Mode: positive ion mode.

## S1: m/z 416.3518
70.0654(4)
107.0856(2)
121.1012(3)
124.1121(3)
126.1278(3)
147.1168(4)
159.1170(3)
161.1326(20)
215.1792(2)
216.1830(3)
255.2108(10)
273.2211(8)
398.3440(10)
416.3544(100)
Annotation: [M+H]+ of Tomatidine (C27H45NO2); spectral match. CC1CCC2(NC1)OC1CC3C4CCC5CC(O)CCC5(C)C4CCC3(C)C1C2C A positional isomer or stereoisomer could give the same spectrum. Class: Lipids and lipid-like molecules > Steroids and steroid derivatives. tR 8.7 min.
Peaks: 416.3544 = C27H46NO2+ (precursor) | 273.2211 = C19H29O+ (C8H17NO lost) | 255.2108 = C19H27+ (C8H19NO2 lost) | 215.1792 = C16H23+ | 161.1326 = C12H17+ | 159.1170 = C12H15+ | 147.1168 = C11H15+ | 126.1278 = C8H16N+ | 124.1121 = C8H14N+ | 121.1012 = C9H13+ | 107.0856 = C8H11+ | 70.0654 = C4H8N+

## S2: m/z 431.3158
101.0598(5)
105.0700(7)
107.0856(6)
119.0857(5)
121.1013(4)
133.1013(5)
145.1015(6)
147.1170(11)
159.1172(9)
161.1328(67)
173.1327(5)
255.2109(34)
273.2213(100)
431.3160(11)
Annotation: Ion formula C27H43O4+; adduct and structure open. Likely class: Steroids and steroid derivatives. tR 8.8 min.
Peaks: 431.3160 = C27H43O4+ (precursor) | 273.2213 = C19H29O+ (C8H14O3 lost) | 255.2109 = C19H27+ (C8H16O4 lost) | 173.1327 = C13H17+ | 161.1328 = C12H17+ | 159.1172 = C12H15+ | 147.1170 = C11H15+ | 145.1015 = C11H13+ | 133.1013 = C10H13+ | 121.1013 = C9H13+ | 119.0857 = C9H11+ | 107.0856 = C8H11+ | 105.0700 = C8H9+ | 101.0598 = C5H9O2+

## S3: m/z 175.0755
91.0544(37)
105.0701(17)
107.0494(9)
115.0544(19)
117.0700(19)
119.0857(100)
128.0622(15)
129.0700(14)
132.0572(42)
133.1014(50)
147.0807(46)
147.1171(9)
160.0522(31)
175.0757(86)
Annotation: Ion formula C11H11O2+; adduct and structure open. tR 8.8 min.
Peaks: 175.0757 = C11H11O2+ (precursor) | 160.0522 = C10H8O2+• | 147.0807 = C10H11O+ (CO lost) | 132.0572 = C9H8O+• | 129.0700 = C10H9+ (CH2O2 lost) | 128.0622 = C10H8+• | 119.0857 = C9H11+ (C2O2 lost) | 117.0700 = C9H9+ (C2H2O2 lost) | 115.0544 = C9H7+ (C2H4O2 lost) | 107.0494 = C7H7O+ (C4H4O lost) | 105.0701 = C8H9+ (C3H2O2 lost) | 91.0544 = C7H7+ (C4H4O2 lost)

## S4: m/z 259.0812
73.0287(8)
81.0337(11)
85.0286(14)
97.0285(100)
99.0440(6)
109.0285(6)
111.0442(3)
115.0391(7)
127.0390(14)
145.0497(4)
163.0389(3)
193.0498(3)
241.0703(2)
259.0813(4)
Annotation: Ion formula C11H15O7+; adduct and structure open. tR 8.6 min.
Peaks: 259.0813 = C11H15O7+ (precursor) | 127.0390 = C6H7O3+ (C5H8O4 lost) | 115.0391 = C5H7O3+ (C6H8O4 lost) | 109.0285 = C6H5O2+ (C5H10O5 lost) | 99.0440 = C5H7O2+ (C6H8O5 lost) | 97.0285 = C5H5O2+ (C6H10O5 lost) | 85.0286 = C4H5O2+ (C7H10O5 lost) | 81.0337 = C5H5O+ (C6H10O6 lost) | 73.0287 = C3H5O2+ (C8H10O5 lost)

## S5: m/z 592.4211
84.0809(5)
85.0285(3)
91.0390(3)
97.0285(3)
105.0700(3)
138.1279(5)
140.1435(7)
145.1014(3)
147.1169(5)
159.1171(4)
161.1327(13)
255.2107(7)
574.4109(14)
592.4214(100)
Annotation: Likely formula C34H57NO7 ([M+H]+, ion C34H58NO7+). Likely class: Steroids and steroid derivatives. tR 8.7 min.
Peaks: 592.4214 = C34H58NO7+ (precursor) | 574.4109 = C34H56NO6+ (H2O lost) | 255.2107 = C19H27+ | 161.1327 = C12H17+ | 159.1171 = C12H15+ | 147.1169 = C11H15+ | 145.1014 = C11H13+ | 140.1435 = C9H18N+ | 138.1279 = C9H16N+ | 105.0700 = C8H9+ | 97.0285 = C5H5O2+ | 91.0390 = C3H7O3+ | 85.0285 = C4H5O2+ | 84.0809 = C5H10N+
Structure candidates for C34H57NO7 [M+H]+, most likely first: 17% CC1CCC2(OC3CC4C5CCC6CC(OC7OC(CO)C(O)C(O)C7O)CCC6(C)C5CCC4(C)C3C2C)N(C)C1 (in silico) | 83% other

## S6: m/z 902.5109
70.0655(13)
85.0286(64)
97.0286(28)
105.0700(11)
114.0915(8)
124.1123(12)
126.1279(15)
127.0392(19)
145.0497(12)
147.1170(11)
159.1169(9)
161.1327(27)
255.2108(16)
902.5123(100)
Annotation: Likely formula C45H75NO17 ([M+H]+, ion C45H76NO17+). tR 8.6 min.
Peaks: 902.5123 = C45H76NO17+ (precursor) | 255.2108 = C19H27+ | 161.1327 = C12H17+ | 159.1169 = C12H15+ | 147.1170 = C11H15+ | 145.0497 = C6H9O4+ | 127.0392 = C6H7O3+ | 126.1279 = C8H16N+ | 124.1123 = C8H14N+ | 114.0915 = C6H12NO+ | 105.0700 = C8H9+ | 97.0286 = C5H5O2+ | 85.0286 = C4H5O2+ | 70.0655 = C4H8N+
Structure candidates for C45H75NO17 [M+H]+, most likely first: 27% CC1CCC2(NC1)OC1CC3C4CCC5CC(OC6OC(CO)C(OC7OC(CO)C(O)C(O)C7OC7OC(CO)C(O)C(O)C7O)C(O)C6O)CCC5(C)C4CCC3(C)C1C2C | 5% CC1CCC2(NC1)OC1CC3C4CCC5CC(OC6OC(CO)C(O)C(OC7OC(CO)C(O)C(O)C7O)C6OC6OC(CO)C(O)C(O)C6O)CCC5(C)C4CCC3(C)C1C2C (in silico) | 68% other

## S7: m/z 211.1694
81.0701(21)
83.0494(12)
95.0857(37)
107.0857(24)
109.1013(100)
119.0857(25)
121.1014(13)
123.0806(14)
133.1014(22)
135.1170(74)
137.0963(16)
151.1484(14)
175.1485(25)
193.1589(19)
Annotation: Ion formula C13H23O2+; adduct and structure open. tR 8.8 min.
Peaks: 193.1589 = C13H21O+ (H2O lost) | 175.1485 = C13H19+ (2 H2O lost) | 151.1484 = C11H19+ (C2H4O2 lost) | 137.0963 = C9H13O+ (C4H10O lost) | 135.1170 = C10H15+ (C3H8O2 lost) | 133.1014 = C10H13+ (C3H10O2 lost) | 123.0806 = C8H11O+ (C5H12O lost) | 121.1014 = C9H13+ (C4H10O2 lost) | 109.1013 = C8H13+ (C5H10O2 lost) | 107.0857 = C8H11+ (C5H12O2 lost) | 95.0857 = C7H11+ (C6H12O2 lost) | 83.0494 = C5H7O+ (C8H16O lost) | 81.0701 = C6H9+ (C7H14O2 lost)

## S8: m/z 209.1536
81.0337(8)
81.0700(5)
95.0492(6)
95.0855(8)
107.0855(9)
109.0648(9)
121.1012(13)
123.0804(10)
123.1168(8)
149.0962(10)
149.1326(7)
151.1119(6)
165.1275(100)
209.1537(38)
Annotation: Ion formula C13H21O2+; adduct and structure open. May be an in-source fragment. tR 8.7 min.
Peaks: 209.1537 = C13H21O2+ (precursor) | 165.1275 = C11H17O+ (C2H4O lost) | 151.1119 = C10H15O+ (C3H6O lost) | 149.1326 = C11H17+ (C2H4O2 lost) | 149.0962 = C10H13O+ (C3H8O lost) | 123.1168 = C9H15+ (C4H6O2 lost) | 123.0804 = C8H11O+ (C5H10O lost) | 121.1012 = C9H13+ (C4H8O2 lost) | 109.0648 = C7H9O+ (C6H12O lost) | 107.0855 = C8H11+ (C5H10O2 lost) | 95.0855 = C7H11+ (C6H10O2 lost) | 95.0492 = C6H7O+ (C7H14O lost) | 81.0700 = C6H9+ (C7H12O2 lost) | 81.0337 = C5H5O+ (C8H16O lost)

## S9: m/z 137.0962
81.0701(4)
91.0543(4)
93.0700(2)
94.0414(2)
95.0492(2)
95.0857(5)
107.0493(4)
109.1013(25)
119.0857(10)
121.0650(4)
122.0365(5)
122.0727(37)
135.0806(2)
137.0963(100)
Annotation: Ion formula C9H13O+; adduct and structure open. tR 8.8 min.
Peaks: 137.0963 = C9H13O+ (precursor) | 122.0727 = C8H10O+• | 121.0650 = C8H9O+ (CH4 lost) | 119.0857 = C9H11+ (H2O lost) | 109.1013 = C8H13+ (CO lost) | 107.0493 = C7H7O+ (C2H6 lost) | 95.0857 = C7H11+ (C2H2O lost) | 95.0492 = C6H7O+ (C3H6 lost) | 93.0700 = C7H9+ (C2H4O lost) | 91.0543 = C7H7+ (C2H6O lost) | 81.0701 = C6H9+ (C3H4O lost)

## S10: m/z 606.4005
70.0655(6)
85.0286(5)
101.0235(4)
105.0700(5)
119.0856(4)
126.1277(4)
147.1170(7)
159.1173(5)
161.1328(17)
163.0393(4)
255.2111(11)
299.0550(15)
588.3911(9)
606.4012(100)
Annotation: Ion formula C34H56NO8+; adduct and structure open. tR 8.7 min.
Peaks: 606.4012 = C34H56NO8+ (precursor) | 588.3911 = C34H54NO7+ (H2O lost) | 299.0550 = C16H11O6+ | 255.2111 = C19H27+ | 163.0393 = C9H7O3+ | 161.1328 = C12H17+ | 159.1173 = C12H15+ | 147.1170 = C11H15+ | 126.1277 = C8H16N+ | 119.0856 = C9H11+ | 105.0700 = C8H9+ | 101.0235 = C4H5O3+ | 85.0286 = C4H5O2+ | 70.0655 = C4H8N+

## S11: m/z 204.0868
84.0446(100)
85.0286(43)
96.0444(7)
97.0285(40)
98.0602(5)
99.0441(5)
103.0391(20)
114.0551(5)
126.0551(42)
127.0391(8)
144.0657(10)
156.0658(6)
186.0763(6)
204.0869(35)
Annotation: Ion formula C8H14NO5+; adduct and structure open. Likely class: Organooxygen compounds. tR 8.6 min.
Peaks: 204.0869 = C8H14NO5+ (precursor) | 186.0763 = C8H12NO4+ (H2O lost) | 156.0658 = C7H10NO3+ (CH4O2 lost) | 144.0657 = C6H10NO3+ (C2H4O2 lost) | 127.0391 = C6H7O3+ (C2H7NO2 lost) | 126.0551 = C6H8NO2+ (C2H6O3 lost) | 114.0551 = C5H8NO2+ (C3H6O3 lost) | 103.0391 = C4H7O3+ (C4H7NO2 lost) | 99.0441 = C5H7O2+ (C3H7NO3 lost) | 98.0602 = C5H8NO+ (C3H6O4 lost) | 97.0285 = C5H5O2+ (C3H9NO3 lost) | 96.0444 = C5H6NO+ (C3H8O4 lost) | 85.0286 = C4H5O2+ (C4H9NO3 lost) | 84.0446 = C4H6NO+ (C4H8O4 lost)
Structure candidates, most likely first: 20% CC1=NC2C(O1)OC(CO)C(O)C2O as [M+H]+ | 5% N-acetylglucosamine, CC(=O)NC1C(O)OC(CO)C(O)C1O as [M+H-H2O]+ | 75% other

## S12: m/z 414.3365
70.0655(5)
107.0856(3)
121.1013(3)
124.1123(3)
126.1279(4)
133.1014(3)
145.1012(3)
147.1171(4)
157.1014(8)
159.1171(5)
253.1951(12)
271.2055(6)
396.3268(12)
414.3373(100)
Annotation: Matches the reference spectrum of Solasodine. Formula C27H43NO2, ion [M+H]+, structure CC1CCC2(NC1)OC1CC3C4CC=C5CC(O)CCC5(C)C4CCC3(C)C1C2C. tR 8.6 min.
Peaks: 414.3373 = C27H44NO2+ (precursor) | 396.3268 = C27H42NO+ (H2O lost) | 271.2055 = C19H27O+ (C8H17NO lost) | 253.1951 = C19H25+ (C8H19NO2 lost) | 159.1171 = C12H15+ | 157.1014 = C12H13+ | 147.1171 = C11H15+ | 145.1012 = C11H13+ | 133.1014 = C10H13+ | 126.1279 = C8H16N+ | 124.1123 = C8H14N+ | 121.1013 = C9H13+ | 107.0856 = C8H11+ | 70.0655 = C4H8N+

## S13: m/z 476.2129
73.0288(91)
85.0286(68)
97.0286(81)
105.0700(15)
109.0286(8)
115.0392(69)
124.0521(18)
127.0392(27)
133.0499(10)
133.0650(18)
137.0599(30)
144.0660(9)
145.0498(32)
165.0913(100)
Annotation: Likely formula C21H30O11 ([M+NH4]+, ion C21H34NO11+). Likely class: Organooxygen compounds. tR 8.8 min.
Peaks: 165.0913 = C10H13O2+ | 145.0498 = C6H9O4+ | 137.0599 = C8H9O2+ | 133.0650 = C9H9O+ | 133.0499 = C5H9O4+ | 127.0392 = C6H7O3+ | 124.0521 = C7H8O2+• | 115.0392 = C5H7O3+ | 109.0286 = C6H5O2+ | 105.0700 = C8H9+ | 97.0286 = C5H5O2+ | 85.0286 = C4H5O2+ | 73.0288 = C3H5O2+
Structure candidates for C21H30O11 [M+NH4]+, most likely first: 44% Gein, C=CCc1ccc(OC2OC(COC3OCC(O)C(O)C3O)C(O)C(O)C2O)c(OC)c1 | 56% other

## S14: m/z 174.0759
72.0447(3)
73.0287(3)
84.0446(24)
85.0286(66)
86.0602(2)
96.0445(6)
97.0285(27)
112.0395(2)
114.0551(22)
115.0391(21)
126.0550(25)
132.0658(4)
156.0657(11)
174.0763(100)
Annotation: Ion formula C7H12NO4+; adduct and structure open. Likely class: Organooxygen compounds. tR 8.6 min.
Peaks: 174.0763 = C7H12NO4+ (precursor) | 156.0657 = C7H10NO3+ (H2O lost) | 132.0658 = C5H10NO3+ (C2H2O lost) | 126.0550 = C6H8NO2+ (CH4O2 lost) | 115.0391 = C5H7O3+ (C2H5NO lost) | 114.0551 = C5H8NO2+ (C2H4O2 lost) | 97.0285 = C5H5O2+ (C2H7NO2 lost) | 96.0445 = C5H6NO+ (C2H6O3 lost) | 85.0286 = C4H5O2+ (C3H7NO2 lost) | 84.0446 = C4H6NO+ (C3H6O3 lost) | 73.0287 = C3H5O2+ (C4H7NO2 lost) | 72.0447 = C3H6NO+ (C4H6O3 lost)

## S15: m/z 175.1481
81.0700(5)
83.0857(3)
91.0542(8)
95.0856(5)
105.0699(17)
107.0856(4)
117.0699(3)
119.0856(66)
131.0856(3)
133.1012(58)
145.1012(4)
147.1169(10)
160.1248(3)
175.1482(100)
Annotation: Ion formula C13H19+; adduct and structure open. tR 8.7 min.
Peaks: 175.1482 = C13H19+ (precursor) | 147.1169 = C11H15+ (C2H4 lost) | 145.1012 = C11H13+ (C2H6 lost) | 133.1012 = C10H13+ (C3H6 lost) | 119.0856 = C9H11+ (C4H8 lost) | 107.0856 = C8H11+ (C5H8 lost) | 105.0699 = C8H9+ (C5H10 lost) | 95.0856 = C7H11+ (C6H8 lost) | 91.0542 = C7H7+ (C6H12 lost) | 83.0857 = C6H11+ (C7H8 lost) | 81.0700 = C6H9+ (C7H10 lost)
Structure candidates for C13H20O [M+H-H2O]+, most likely first: 12% 2,5,5-trimethyl-1,3,6,7-tetrahydronaphthalen-2-ol, CC1(O)CC=C2C(=CCCC2(C)C)C1 | 3% CC1=CC2=CC(O)CC(C)(C)C2CC1 (in silico) | 85% other

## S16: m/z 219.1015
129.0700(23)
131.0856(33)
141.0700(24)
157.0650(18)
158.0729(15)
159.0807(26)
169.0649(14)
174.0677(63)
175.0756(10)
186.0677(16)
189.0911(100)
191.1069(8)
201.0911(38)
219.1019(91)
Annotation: Ion formula C13H15O3+; adduct and structure open. tR 8.6 min.
Peaks: 219.1019 = C13H15O3+ (precursor) | 201.0911 = C13H13O2+ (H2O lost) | 191.1069 = C12H15O2+ (CO lost) | 189.0911 = C12H13O2+ (CH2O lost) | 186.0677 = C12H10O2+• | 175.0756 = C11H11O2+ (C2H4O lost) | 174.0677 = C11H10O2+• | 169.0649 = C12H9O+ (CH6O2 lost) | 159.0807 = C11H11O+ (C2H4O2 lost) | 158.0729 = C11H10O+• | 157.0650 = C11H9O+ (C2H6O2 lost) | 141.0700 = C11H9+ (C2H6O3 lost) | 131.0856 = C10H11+ (C3H4O3 lost) | 129.0700 = C10H9+ (C3H6O3 lost)

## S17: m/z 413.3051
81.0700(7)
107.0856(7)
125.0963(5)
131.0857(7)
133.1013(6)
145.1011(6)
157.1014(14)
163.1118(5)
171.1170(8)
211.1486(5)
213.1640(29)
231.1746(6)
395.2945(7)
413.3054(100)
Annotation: Ion formula C27H41O3+; adduct and structure open. tR 8.7 min.
Peaks: 413.3054 = C27H41O3+ (precursor) | 395.2945 = C27H39O2+ (H2O lost) | 231.1746 = C16H23O+ (C11H18O2 lost) | 213.1640 = C16H21+ | 211.1486 = C16H19+ | 171.1170 = C13H15+ | 163.1118 = C11H15O+ | 157.1014 = C12H13+ | 145.1011 = C11H13+ | 133.1013 = C10H13+ | 131.0857 = C10H11+ | 125.0963 = C8H13O+ | 107.0856 = C8H11+ | 81.0700 = C6H9+

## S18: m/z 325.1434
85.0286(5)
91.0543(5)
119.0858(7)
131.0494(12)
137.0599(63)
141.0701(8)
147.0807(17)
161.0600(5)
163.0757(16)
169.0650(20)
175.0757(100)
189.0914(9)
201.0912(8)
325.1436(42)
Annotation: Ion formula C20H21O4+; adduct and structure open. tR 8.7 min.
Peaks: 325.1436 = C20H21O4+ (precursor) | 201.0912 = C13H13O2+ (C7H8O2 lost) | 189.0914 = C12H13O2+ (C8H8O2 lost) | 175.0757 = C11H11O2+ (C9H10O2 lost) | 169.0650 = C12H9O+ (C8H12O3 lost) | 163.0757 = C10H11O2+ (C10H10O2 lost) | 161.0600 = C10H9O2+ (C10H12O2 lost) | 147.0807 = C10H11O+ (C10H10O3 lost) | 141.0701 = C11H9+ (C9H12O4 lost) | 137.0599 = C8H9O2+ (C12H12O2 lost) | 131.0494 = C9H7O+ (C11H14O3 lost) | 119.0858 = C9H11+ | 91.0543 = C7H7+ | 85.0286 = C4H5O2+

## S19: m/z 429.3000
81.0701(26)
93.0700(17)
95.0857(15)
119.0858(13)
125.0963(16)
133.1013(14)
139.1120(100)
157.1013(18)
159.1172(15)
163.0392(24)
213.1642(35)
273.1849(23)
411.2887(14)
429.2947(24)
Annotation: Ion formula C27H41O4+; adduct and structure open. tR 8.7 min.
Peaks: 411.2887 = C27H39O3+ (H2O lost) | 273.1849 = C18H25O2+ (C9H16O2 lost) | 213.1642 = C16H21+ | 163.0392 = C9H7O3+ | 159.1172 = C12H15+ | 157.1013 = C12H13+ | 139.1120 = C9H15O+ | 133.1013 = C10H13+ | 125.0963 = C8H13O+ | 119.0858 = C9H11+ | 95.0857 = C7H11+ | 93.0700 = C7H9+ | 81.0701 = C6H9+

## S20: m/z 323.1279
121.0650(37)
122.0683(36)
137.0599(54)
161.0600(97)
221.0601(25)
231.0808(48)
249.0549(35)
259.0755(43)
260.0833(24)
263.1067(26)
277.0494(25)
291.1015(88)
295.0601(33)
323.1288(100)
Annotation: Ion formula C20H19O4+; adduct and structure open. tR 8.8 min.
Peaks: 323.1288 = C20H19O4+ (precursor) | 291.1015 = C19H15O3+ (CH4O lost) | 263.1067 = C18H15O2+ (C2H4O2 lost) | 260.0833 = C18H12O2+• | 259.0755 = C18H11O2+ (C2H8O2 lost) | 249.0549 = C16H9O3+ (C4H10O lost) | 231.0808 = C17H11O+ (C3H8O3 lost) | 221.0601 = C15H9O2+ (C5H10O2 lost) | 161.0600 = C10H9O2+ (C10H10O2 lost) | 137.0599 = C8H9O2+ (C12H10O2 lost) | 121.0650 = C8H9O+

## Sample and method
Source: Solanum lycopersicum
MS platform: Q Exactive
Sample metadata: extract: methanol-water (1:1); time: 2 days post planting; material: Seedling; method: Scherzo column, positive ESI, Q Exactive
Title: Tomato Endophyte Positive Mode
